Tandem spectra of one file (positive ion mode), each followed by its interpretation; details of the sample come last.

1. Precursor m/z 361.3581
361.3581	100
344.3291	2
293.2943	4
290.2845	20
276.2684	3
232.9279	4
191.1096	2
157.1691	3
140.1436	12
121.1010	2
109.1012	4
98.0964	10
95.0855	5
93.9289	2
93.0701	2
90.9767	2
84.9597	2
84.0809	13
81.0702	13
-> C24H45N2+; most likely C24H44N2 as [M+H]+. No structure assigned. Estimated probability 0.93. It comes off at 13.2 min.
Peak formulas, by exact mass: 81.0702 = C6H9+; 84.0809 = C5H10N+; 93.0701 = C7H9+; 95.0855 = C7H11+; 98.0964 = C6H12N+; 109.1012 = C8H13+; 140.1436 = C9H18N+; 157.1691 = C9H21N2+; 276.2684 = C19H34N+ (loss of C5H11N); 290.2845 = C20H36N+ (loss of C4H9N); 293.2943 = C19H37N2+ (loss of C5H8); 361.3581 = C24H45N2+ precursor

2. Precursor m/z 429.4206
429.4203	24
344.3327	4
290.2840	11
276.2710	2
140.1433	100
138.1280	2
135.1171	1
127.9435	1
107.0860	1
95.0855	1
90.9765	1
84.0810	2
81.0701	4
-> C29H53N2+; most likely C29H52N2 as [M+H]+. No structure assigned. Estimated probability 0.97. It comes off at 13.2 min.
Peak formulas, by exact mass: 81.0701 = C6H9+; 140.1433 = C9H18N+; 290.2840 = C20H36N+; 429.4203 = C29H53N2+ precursor
Candidates for C29H52N2 [M+H]+, with the chance of each: 43% CC(C)=CCNCCCCN(CC=C(C)C)CC1C(C)=CCC2C(C)(C)CCCC12C; 57% none of these

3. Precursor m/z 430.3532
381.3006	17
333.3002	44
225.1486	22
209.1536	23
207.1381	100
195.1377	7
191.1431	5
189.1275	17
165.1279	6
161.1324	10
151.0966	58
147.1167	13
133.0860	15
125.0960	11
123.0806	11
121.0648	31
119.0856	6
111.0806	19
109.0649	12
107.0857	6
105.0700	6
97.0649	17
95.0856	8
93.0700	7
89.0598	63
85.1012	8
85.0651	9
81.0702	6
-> Best ion formula, uncertain: C24H48NO5+. Estimated probability 0.65. It comes off at 11.8 min.
Peak formulas, by exact mass: 81.0702 = C6H9+; 85.0651 = C5H9O+; 85.1012 = C6H13+; 93.0700 = C7H9+; 95.0856 = C7H11+; 97.0649 = C6H9O+; 105.0700 = C8H9+; 107.0857 = C8H11+; 109.0649 = C7H9O+; 111.0806 = C7H11O+; 119.0856 = C9H11+; 121.0648 = C8H9O+; 125.0960 = C8H13O+; 147.1167 = C11H15+; 151.0966 = C6H15O4+; 161.1324 = C12H17+; 165.1279 = C11H17O+; 189.1275 = C13H17O+; 191.1431 = C13H19O+; 195.1377 = C12H19O2+; 207.1381 = C13H19O2+; 209.1536 = C13H21O2+; 225.1486 = C13H21O3+; 333.3002 = C19H41O4+ (loss of C5H7NO); 381.3006 = C23H41O4+ (loss of CH7NO)

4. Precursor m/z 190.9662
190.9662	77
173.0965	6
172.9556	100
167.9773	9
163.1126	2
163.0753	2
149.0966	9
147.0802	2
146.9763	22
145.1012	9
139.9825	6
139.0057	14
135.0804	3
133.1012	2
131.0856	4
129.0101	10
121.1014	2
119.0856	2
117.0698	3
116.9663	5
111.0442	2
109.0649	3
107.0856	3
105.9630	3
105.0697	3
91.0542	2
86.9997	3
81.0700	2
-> C7H5Cl2O2+; most likely C7H4Cl2O2 as [M+H]+. No structure assigned. Likely class: Benzene and substituted derivatives. Estimated probability 0.97. It comes off at 14.1 min.
Peak formulas, by exact mass: 146.9763 = C6H5Cl2+ (loss of CO2); 172.9556 = C7H3Cl2O+ (loss of H2O); 190.9662 = C7H5Cl2O2+ precursor
Candidates for C7H4Cl2O2 [M+H]+, with the chance of each: 38% 2,4-Dichlorobenzoic acid, O=C(O)c1ccc(Cl)cc1Cl; 10% 2,6-dichlorobenzoic acid, O=C(O)c1c(Cl)cccc1Cl; 9% 2,5-dichlorobenzoic acid, O=C(O)c1cc(Cl)ccc1Cl; 5% 3,4-dichlorobenzoic acid, O=C(O)c1ccc(Cl)c(Cl)c1; 5% 2,3-dichlorobenzoic acid, O=C(O)c1cccc(Cl)c1Cl; 33% none of these

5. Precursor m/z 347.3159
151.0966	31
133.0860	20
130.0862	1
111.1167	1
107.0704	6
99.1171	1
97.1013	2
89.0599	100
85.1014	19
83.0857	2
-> Composition C20H43O4+; not identified further. Likely class: Organooxygen compounds. Estimated probability 1.00. It comes off at 11.4 min.
Peak formulas, by exact mass: 85.1014 = C6H13+; 107.0704 = C4H11O3+; 151.0966 = C6H15O4+

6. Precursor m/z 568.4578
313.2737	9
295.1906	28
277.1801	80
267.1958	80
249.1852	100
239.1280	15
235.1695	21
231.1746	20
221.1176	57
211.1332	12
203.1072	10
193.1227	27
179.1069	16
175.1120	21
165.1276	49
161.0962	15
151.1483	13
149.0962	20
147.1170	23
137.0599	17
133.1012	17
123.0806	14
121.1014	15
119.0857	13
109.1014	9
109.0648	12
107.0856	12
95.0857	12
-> C33H62NO6+; most likely C33H58O6 as [M+NH4]+. No structure assigned. Estimated probability 0.99. It comes off at 12.4 min.
Peak formulas, by exact mass: 95.0857 = C7H11+; 107.0856 = C8H11+; 109.0648 = C7H9O+; 109.1014 = C8H13+; 119.0857 = C9H11+; 137.0599 = C8H9O2+; 147.1170 = C11H15+; 151.1483 = C11H19+; 161.0962 = C11H13O+; 165.1276 = C11H17O+; 175.1120 = C12H15O+; 179.1069 = C11H15O2+; 193.1227 = C12H17O2+; 203.1072 = C13H15O2+; 211.1332 = C12H19O3+; 221.1176 = C13H17O3+; 231.1746 = C16H23O+; 235.1695 = C15H23O2+; 239.1280 = C13H19O4+; 249.1852 = C16H25O2+; 267.1958 = C16H27O3+; 277.1801 = C17H25O3+; 295.1906 = C17H27O4+; 313.2737 = C19H37O3+

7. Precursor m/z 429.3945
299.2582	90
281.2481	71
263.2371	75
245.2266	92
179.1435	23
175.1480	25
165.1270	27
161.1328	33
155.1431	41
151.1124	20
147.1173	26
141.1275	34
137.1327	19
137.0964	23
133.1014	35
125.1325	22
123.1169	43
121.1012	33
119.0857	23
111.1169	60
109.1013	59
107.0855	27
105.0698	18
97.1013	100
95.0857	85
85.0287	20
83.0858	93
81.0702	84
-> C26H53O4+; most likely C26H52O4 as [M+H]+. No structure assigned. Likely class: Fatty Acyls. Estimated probability 0.99. It comes off at 12.1 min.
Peak formulas, by exact mass: 81.0702 = C6H9+; 83.0858 = C6H11+; 85.0287 = C4H5O2+; 95.0857 = C7H11+; 97.1013 = C7H13+; 105.0698 = C8H9+; 107.0855 = C8H11+; 109.1013 = C8H13+; 111.1169 = C8H15+; 119.0857 = C9H11+; 123.1169 = C9H15+; 125.1325 = C9H17+; 137.0964 = C9H13O+; 137.1327 = C10H17+; 141.1275 = C9H17O+; 147.1173 = C11H15+; 151.1124 = C10H15O+; 155.1431 = C10H19O+; 161.1328 = C12H17+; 165.1270 = C11H17O+; 175.1480 = C13H19+; 179.1435 = C12H19O+; 299.2582 = C18H35O3+

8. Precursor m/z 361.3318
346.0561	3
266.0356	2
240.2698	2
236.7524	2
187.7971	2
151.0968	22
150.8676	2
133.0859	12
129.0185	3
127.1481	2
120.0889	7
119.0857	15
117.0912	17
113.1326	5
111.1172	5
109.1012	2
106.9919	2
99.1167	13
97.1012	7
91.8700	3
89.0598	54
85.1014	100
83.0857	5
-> Composition C21H45O4+; not identified further. Likely class: Organooxygen compounds. Estimated probability 1.00. It comes off at 11.6 min.
Peak formulas, by exact mass: 83.0857 = C6H11+; 85.1014 = C6H13+; 97.1012 = C7H13+; 99.1167 = C7H15+; 111.1172 = C8H15+; 113.1326 = C8H17+; 117.0912 = C6H13O2+; 119.0857 = C9H11+; 151.0968 = C6H15O4+

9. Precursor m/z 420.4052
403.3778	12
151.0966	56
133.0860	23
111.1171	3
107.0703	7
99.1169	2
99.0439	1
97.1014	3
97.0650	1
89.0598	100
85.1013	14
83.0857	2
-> C24H54NO4+; most likely C24H50O4 as [M+NH4]+. No structure assigned. Likely class: Organooxygen compounds. Estimated probability 0.97. It comes off at 12.7 min.
Peak formulas, by exact mass: 85.1013 = C6H13+; 107.0703 = C4H11O3+; 151.0966 = C6H15O4+; 403.3778 = C24H51O4+ (loss of NH3)
Candidates for C24H50O4 [M+NH4]+, with the chance of each: 46% 2-[2-(2-octadecoxyethoxy)ethoxy]ethanol, CCCCCCCCCCCCCCCCCCOCCOCCOCCO; 6% CC(C)CCCCCCCCCCCCCCCOCCOCCOCCO (in silico); 48% none of these

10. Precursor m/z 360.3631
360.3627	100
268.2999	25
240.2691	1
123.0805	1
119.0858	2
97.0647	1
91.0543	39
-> Composition C25H46N+; not identified further. Likely class: Benzene and substituted derivatives. Estimated probability 1.00. It comes off at 12.2 min.
Peak formulas, by exact mass: 91.0543 = C7H7+; 119.0858 = C9H11+; 268.2999 = C18H38N+ (loss of C7H8); 360.3627 = C25H46N+ precursor

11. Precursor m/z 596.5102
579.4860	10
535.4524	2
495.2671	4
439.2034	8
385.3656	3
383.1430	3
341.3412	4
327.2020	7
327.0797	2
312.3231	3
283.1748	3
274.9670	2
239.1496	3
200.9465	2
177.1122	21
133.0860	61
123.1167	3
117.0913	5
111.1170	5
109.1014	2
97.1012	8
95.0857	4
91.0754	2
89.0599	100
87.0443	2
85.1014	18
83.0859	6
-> C32H70NO8+; most likely C32H66O8 as [M+NH4]+. No structure assigned. Likely class: Organooxygen compounds. Estimated probability 0.94. It comes off at 12.6 min.
Peak formulas, by exact mass: 83.0859 = C6H11+; 85.1014 = C6H13+; 95.0857 = C7H11+; 97.1012 = C7H13+; 111.1170 = C8H15+; 117.0913 = C6H13O2+; 327.2020 = C14H31O8+
Candidates for C32H66O8 [M+NH4]+, with the chance of each: 51% CCCCCCCCCCCCCCCCCCOCCOCCOCCOCCOCCOCCOCCO; 49% none of these

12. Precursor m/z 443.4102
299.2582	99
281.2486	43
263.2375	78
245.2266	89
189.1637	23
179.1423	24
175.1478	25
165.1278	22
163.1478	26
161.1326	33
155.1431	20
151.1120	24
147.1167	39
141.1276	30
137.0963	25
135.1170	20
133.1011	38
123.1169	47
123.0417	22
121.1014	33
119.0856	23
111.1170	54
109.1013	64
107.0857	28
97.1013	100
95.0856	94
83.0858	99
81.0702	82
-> Best ion formula, uncertain: C27H55O4+. Estimated probability 0.82. It comes off at 13.0 min.
Peak formulas, by exact mass: 81.0702 = C6H9+; 83.0858 = C6H11+; 95.0856 = C7H11+; 97.1013 = C7H13+; 107.0857 = C8H11+; 109.1013 = C8H13+; 111.1170 = C8H15+; 119.0856 = C9H11+; 123.1169 = C9H15+; 135.1170 = C10H15+; 137.0963 = C9H13O+; 141.1276 = C9H17O+; 147.1167 = C11H15+; 151.1120 = C10H15O+; 155.1431 = C10H19O+; 161.1326 = C12H17+; 163.1478 = C12H19+; 165.1278 = C11H17O+; 175.1478 = C13H19+; 179.1423 = C12H19O+; 189.1637 = C14H21+; 299.2582 = C18H35O3+

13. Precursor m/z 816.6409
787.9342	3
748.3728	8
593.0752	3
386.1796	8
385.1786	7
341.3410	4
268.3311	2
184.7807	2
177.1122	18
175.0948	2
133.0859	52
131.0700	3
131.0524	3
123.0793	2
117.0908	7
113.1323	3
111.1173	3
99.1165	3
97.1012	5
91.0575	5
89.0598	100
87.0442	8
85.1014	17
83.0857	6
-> C42H90NO13+; most likely C42H86O13 as [M+NH4]+. No structure assigned. Likely class: Organooxygen compounds. Estimated probability 0.95. It comes off at 12.5 min.
Peak formulas, by exact mass: 83.0857 = C6H11+; 85.1014 = C6H13+; 87.0442 = C4H7O2+; 89.0598 = C4H9O2+; 97.1012 = C7H13+; 117.0908 = C6H13O2+; 177.1122 = C8H17O4+
Candidates for C42H86O13 [M+NH4]+, with the chance of each: 30% CCCCCCCCCCCCCCCCCCOCCOCCOCCOCCOCCOCCOCCOCCOCCOCCOCCOCCO; 70% none of these

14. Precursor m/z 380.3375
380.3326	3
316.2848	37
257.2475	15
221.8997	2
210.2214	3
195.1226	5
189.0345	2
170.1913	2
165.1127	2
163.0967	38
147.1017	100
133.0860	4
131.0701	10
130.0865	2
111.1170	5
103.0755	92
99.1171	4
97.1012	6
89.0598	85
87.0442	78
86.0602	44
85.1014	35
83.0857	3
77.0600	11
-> Composition C20H46NO5+; not identified further. Likely class: Organooxygen compounds. Estimated probability 0.98. It comes off at 11.3 min.
Peak formulas, by exact mass: 77.0600 = C3H9O2+; 85.1014 = C6H13+; 87.0442 = C4H7O2+; 97.1012 = C7H13+; 103.0755 = C5H11O2+; 111.1170 = C8H15+; 131.0701 = C6H11O3+; 147.1017 = C7H15O3+; 163.0967 = C7H15O4+; 195.1226 = C8H19O5+; 316.2848 = C18H38NO3+ (loss of C2H8O2); 380.3326 = C20H46NO5+ precursor

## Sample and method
Source given for the study: environmental samples
MS platform: Q Exactive
Preparation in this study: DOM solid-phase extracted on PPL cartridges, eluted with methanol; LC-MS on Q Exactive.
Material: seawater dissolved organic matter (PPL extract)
Setting: water depth 2 m
Extract: PPL solid-phase extraction, methanol
Study: DOM - Patagonia Fjord
Keywords: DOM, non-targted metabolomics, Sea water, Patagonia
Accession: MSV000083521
